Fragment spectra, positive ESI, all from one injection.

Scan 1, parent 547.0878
217.050: 6 "C12H9O4+"; 245.045: 4 "C13H9O5+"; 272.068: 2 "C15H12O5+•"; 273.040: 15 "C14H9O6+"; 273.075: 4; 275.055: 20 "C14H11O6+"; 385.274: 4; 407.258: 3; 425.268: 4; 461.086: 4 "C25H17O9+ (C3H2O3 lost)"; 485.127: 5; 498.058: 3 "C27H14O10+•"; 529.080: 3; 547.087: 100 "precursor"
Interpretation: C28H19O12+; most likely C28H18O12 as [M+H]+. No structure assigned. (p = 0.92). Observed at 5.0 min.

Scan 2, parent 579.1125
193.050: 21 "C10H9O4+"; 203.034: 14 "C11H7O4+"; 245.045: 32 "C13H9O5+"; 285.040: 14 "C15H9O6+"; 297.039: 18 "C16H9O6+"; 325.034: 100 "C17H9O7+"; 481.091: 12 "C28H17O8+ (CH6O5 lost)"; 497.085: 31 "C28H17O9+ (CH6O4 lost)"; 499.102: 79 "C28H19O9+ (CH4O4 lost)"; 515.096: 43 "C28H19O10+ (CH2O2 + H2O lost)"; 525.081: 32 "C29H17O10+ (3 H2O lost)"; 543.088: 66; 561.102: 30 "C29H21O12+ (H2O lost)"; 579.113: 28 "precursor"
Interpretation: C29H23O13+; most likely C29H22O13 as [M+H]+. No structure assigned. (p = 0.99). Observed at 5.0 min.

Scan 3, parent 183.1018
113.964: 4; 123.044: 11 "C7H7O2+ (C3H8O lost)"; 125.060: 5 "C7H9O2+ (C3H6O lost)"; 139.075: 6 "C8H11O2+ (C2H4O lost)"; 141.055: 100 "C7H9O3+ (C3H6 lost)"; 142.058: 5; 165.091: 13 "C10H13O2+ (H2O lost)"; 167.070: 4; 183.102: 48 "precursor"
Interpretation: Level 3: related to the [M+H]+ ion of 2-Methyl-5-(prop-1-en-2-yl)cyclohex-3-enone, C=C(C)C1C=CC(C)C(=O)C1, with +O2 (+31.9898 Da). Formula C10H14O3, [M+H]+. Suggests two more oxygens. The link is tentative. Observed at 5.0 min.

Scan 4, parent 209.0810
84.960: 4; 85.028: 9 "C4H5O2+ (C7H8O2 lost)"; 125.060: 8 "C7H9O2+ (C4H4O2 lost)"; 149.060: 15 "C9H9O2+ (C2H4O2 lost)"; 151.039: 100 "C8H7O3+ (C3H6O lost)"; 152.042: 5; 167.070: 64 "C9H11O3+ (C2H2O lost)"; 167.107: 9; 191.070: 19 "C11H11O3+ (H2O lost)"; 209.081: 31 "precursor"
Interpretation: Composition C11H13O4+; not identified further. (p = 1.00). Observed at 5.0 min.

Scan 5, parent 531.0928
217.050: 5 "C12H9O4+"; 243.029: 6 "C13H7O5+"; 245.045: 3 "C13H9O5+"; 259.060: 19 "C14H11O5+"; 260.064: 1; 273.040: 18 "C14H9O6+"; 274.044: 2; 285.040: 2 "C15H9O6+"; 315.050: 6 "C16H11O7+"; 445.092: 4 "C25H17O8+ (C3H2O3 lost)"; 467.071: 2; 485.083: 2; 513.117: 2; 531.092: 100 "precursor"
Interpretation: C28H19O11+; most likely C28H18O11 as [M+H]+. No structure assigned. (p = 0.98). Observed at 5.1 min.
Ranked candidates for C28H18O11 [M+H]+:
dialtenuisol, COc1cc(O)c2c(=O)oc3c(-c4c(O)cc5c(c4O)c(=O)oc4cc(O)cc(C)c45)c(O)c(O)cc3c2c1, p=0.16
not listed, p=0.84

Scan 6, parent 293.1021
201.091: 6 "C13H13O2+ (C2H4O4 lost)"; 211.075: 3 "C14H11O2+ (CH6O4 lost)"; 213.091: 4 "C14H13O2+ (CH4O4 lost)"; 229.086: 21 "C14H13O3+ (CH2O2 + H2O lost)"; 231.102: 4 "C14H15O3+ (CH2O3 lost)"; 239.070: 7 "C15H11O3+ (3 H2O lost)"; 257.081: 100 "C15H13O4+ (2 H2O lost)"; 258.084: 8; 275.091: 25 "C15H15O5+ (H2O lost)"; 293.102: 4 "precursor"
Interpretation: Level 2: Altenuene | C15H16O6 | [M+H]+ | c12cc(OC)cc(O)c1C(=O)OC1(C)CC(O)C(O)C=C21. Compound class: Organoheterocyclic compounds > Benzopyrans. Observed at 5.1 min.

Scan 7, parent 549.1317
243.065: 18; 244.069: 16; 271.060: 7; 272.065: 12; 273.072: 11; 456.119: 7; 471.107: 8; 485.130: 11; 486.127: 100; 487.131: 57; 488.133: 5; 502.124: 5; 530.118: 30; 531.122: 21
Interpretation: No confident match or formula. Observed at 5.1 min.

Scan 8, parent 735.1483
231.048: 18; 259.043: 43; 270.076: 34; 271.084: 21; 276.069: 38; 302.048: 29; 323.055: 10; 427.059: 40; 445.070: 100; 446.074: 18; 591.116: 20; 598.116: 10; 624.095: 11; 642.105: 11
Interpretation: Unassigned. Observed at 5.1 min.

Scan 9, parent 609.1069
191.070: 16 "C11H11O3+"; 219.065: 21 "C12H11O4+"; 243.065: 33 "C14H11O4+"; 263.056: 23 "C13H11O6+"; 271.060: 20 "C15H11O5+"; 272.068: 100 "C15H12O5+•"; 273.075: 95 "C15H13O5+"; 275.037: 36 "C14H11O4S+"; 289.071: 85 "C15H13O6+"; 291.032: 23 "C14H11O5S+"; 303.032: 48 "C15H11O5S+"; 319.027: 27 "C15H11O6S+"; 573.084: 13 "C30H21O10S+ (2 H2O lost)"; 591.096: 18 "C30H23O11S+ (H2O lost)"
Interpretation: C30H25O12S+; most likely C30H24O12S as [M+H]+. No structure assigned. (p = 0.93). Observed at 5.2 min.

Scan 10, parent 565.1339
243.065: 21 "C14H11O4+"; 271.060: 9 "C15H11O5+"; 272.068: 9; 273.075: 5 "C15H13O5+"; 455.113: 6 "C27H19O7+ (C2H6O5 lost)"; 470.099: 5; 483.108: 6 "C28H19O8+ (CH6O4 lost)"; 485.123: 100 "C28H21O8+ (CH4O4 lost)"; 486.128: 16; 501.119: 8 "C28H21O9+ (CH2O2 + H2O lost)"; 503.092: 6; 511.101: 4; 529.113: 47 "C29H21O10+ (2 H2O lost)"; 530.117: 8
Interpretation: C29H25O12+; most likely C29H24O12 as [M+H]+. No structure assigned. (p = 0.99). Observed at 5.2 min.
Ranked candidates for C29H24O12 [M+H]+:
COc1cc(O)c(C(=O)O)c(-c2c(C)cc(O)c(O)c2-c2c(O)c(O)cc(C)c2-c2cc(O)cc(O)c2C(=O)O)c1 (in silico), p=0.13
not listed, p=0.87

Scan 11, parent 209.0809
84.960: 4; 85.028: 8 "C4H5O2+ (C7H8O2 lost)"; 125.060: 7 "C7H9O2+ (C4H4O2 lost)"; 149.060: 14 "C9H9O2+ (C2H4O2 lost)"; 151.039: 100 "C8H7O3+ (C3H6O lost)"; 152.042: 4; 167.070: 66 "C9H11O3+ (C2H2O lost)"; 191.070: 18 "C11H11O3+ (H2O lost)"; 209.081: 30 "precursor"
Interpretation: Composition C11H13O4+; not identified further. (p = 1.00). Observed at 5.2 min.

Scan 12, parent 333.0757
263.070: 3 "C17H11O3+ (C3H2O2 lost)"; 287.071: 1; 289.050: 42; 290.053: 5; 305.081: 21 "C19H13O4+ (CO lost)"; 306.084: 3; 307.060: 1; 333.076: 100 "precursor"
Interpretation: Composition C20H13O5+; not identified further. (p = 0.98). Observed at 5.2 min.

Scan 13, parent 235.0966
81.070: 5 "C6H9+ (C7H6O4 lost)"; 95.086: 4 "C7H11+ (C6H4O4 lost)"; 133.101: 2 "C10H13+ (C3H2O4 lost)"; 151.039: 2; 161.096: 4 "C11H13O+ (C2H2O3 lost)"; 175.075: 6 "C11H11O2+ (C2H4O2 lost)"; 185.060: 3 "C12H9O2+ (CH6O2 lost)"; 189.091: 7 "C12H13O2+ (CH2O2 lost)"; 189.164: 7; 191.070: 50 "C11H11O3+ (C2H4O lost)"; 192.074: 3; 217.086: 23 "C13H13O3+ (H2O lost)"; 218.090: 2; 235.096: 100 "precursor"
Interpretation: C13H15O4+; most likely C13H14O4 as [M+H]+. No structure assigned. (p = 0.81). Observed at 5.2 min.

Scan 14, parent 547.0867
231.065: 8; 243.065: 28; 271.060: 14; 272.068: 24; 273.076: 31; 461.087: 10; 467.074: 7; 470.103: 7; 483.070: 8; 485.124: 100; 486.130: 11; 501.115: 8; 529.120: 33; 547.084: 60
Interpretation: No confident match or formula. Observed at 5.3 min.

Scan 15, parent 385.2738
81.070: 12 "C6H9+"; 95.086: 20 "C7H11+"; 107.086: 17 "C8H11+"; 119.086: 13 "C9H11+"; 121.101: 14 "C9H13+"; 135.117: 19 "C10H15+"; 147.117: 15 "C11H15+"; 185.133: 13 "C14H17+"; 201.164: 12 "C15H21+ (C10H16O3 lost)"; 215.179: 13 "C16H23+ (C9H14O3 lost)"; 231.138: 17 "C15H19O2+ (C10H18O lost)"; 349.252: 23 "C25H33O+ (2 H2O lost)"; 367.263: 61 "C25H35O2+ (H2O lost)"; 385.274: 100 "precursor"
Interpretation: Composition C25H37O3+; not identified further. (p = 1.00). Observed at 5.3 min.

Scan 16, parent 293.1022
201.091: 6 "C13H13O2+ (C2H4O4 lost)"; 211.075: 3 "C14H11O2+ (CH6O4 lost)"; 213.091: 5 "C14H13O2+ (CH4O4 lost)"; 229.086: 22 "C14H13O3+ (CH2O2 + H2O lost)"; 231.102: 4 "C14H15O3+ (CH2O3 lost)"; 239.070: 7 "C15H11O3+ (3 H2O lost)"; 257.081: 100 "C15H13O4+ (2 H2O lost)"; 258.084: 9; 275.092: 26 "C15H15O5+ (H2O lost)"; 293.102: 5 "precursor"
Interpretation: Level 2: Altenuene | C15H16O6 | [M+H]+ | COc1cc(O)c2c(c1)C1=CC(O)C(O)CC1(C)OC2=O Stereochemistry is not determined. Belongs to Organoheterocyclic compounds / Benzopyrans. Observed at 5.3 min.

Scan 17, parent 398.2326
81.070: 15 "C6H9+"; 95.086: 12 "C7H11+"; 105.070: 14 "C8H9+"; 119.086: 13 "C9H11+"; 152.034: 12 "C7H6NO3+"; 159.117: 13 "C12H15+"; 161.133: 13 "C12H17+"; 170.045: 100 "C7H8NO4+"; 173.133: 32 "C13H17+"; 178.086: 33 "C10H12NO2+"; 188.056: 17; 201.164: 12 "C15H21+ (C9H11NO4 lost)"; 229.195: 39 "C17H25+ (C7H7NO4 lost)"; 398.232: 50 "precursor"
Interpretation: Composition C24H32NO4+; not identified further. (p = 1.00). Observed at 5.3 min.

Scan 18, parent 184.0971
81.070: 10 "C6H9+ (C3H5NO3 lost)"; 97.065: 4 "C6H9O+ (C3H5NO2 lost)"; 121.101: 11; 123.044: 6 "C7H7O2+ (C2H7NO lost)"; 125.060: 27 "C7H9O2+ (C2H5NO lost)"; 139.075: 34 "C8H11O2+ (CH3NO lost)"; 141.055: 52 "C7H9O3+ (C2H5N lost)"; 142.058: 7; 157.086: 5 "C8H13O3+ (HCN lost)"; 165.091: 7; 166.086: 8 "C9H12NO2+ (H2O lost)"; 167.070: 22 "C9H11O3+ (NH3 lost)"; 167.107: 9; 184.097: 100 "precursor"
Interpretation: C9H14NO3+; most likely C9H13NO3 as [M+H]+. No structure assigned. (p = 0.92). Observed at 5.3 min.
Ranked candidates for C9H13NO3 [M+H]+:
3-Aipta, CC(=O)C1=C(O)C(C(C)C)NC1=O, p=0.20
not listed, p=0.80

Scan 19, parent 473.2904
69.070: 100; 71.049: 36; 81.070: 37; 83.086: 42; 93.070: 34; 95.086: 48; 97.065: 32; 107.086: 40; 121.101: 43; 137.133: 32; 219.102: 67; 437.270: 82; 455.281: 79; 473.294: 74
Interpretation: No confident match or formula. Observed at 5.3 min.

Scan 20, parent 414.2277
56.050: 10 "C3H6N+"; 68.997: 14 "C3HO2+"; 69.070: 9 "C5H9+"; 84.044: 30 "C4H6NO+"; 102.055: 40 "C4H8NO2+"; 152.034: 65 "C7H6NO3+"; 157.101: 12 "C12H13+"; 170.045: 35 "C7H8NO4+"; 171.117: 46 "C13H15+"; 185.133: 21 "C14H17+"; 188.056: 76 "C7H10NO5+"; 227.180: 100 "C17H23+ (C7H9NO5 lost)"; 228.183: 12; 269.190: 22 "C19H25O+ (C5H7NO4 lost)"
Interpretation: Composition C24H32NO5+; not identified further. (p = 0.99). Observed at 5.4 min.

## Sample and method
Organism or sample type: Alternaria
MS platform: Q Exactive
Material: fungal culture extract
Method: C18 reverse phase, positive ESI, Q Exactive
Time: 3 weeks
Extract: ethyl acetate
Data set: Chemical and Genetic Fungal Diversity
Repository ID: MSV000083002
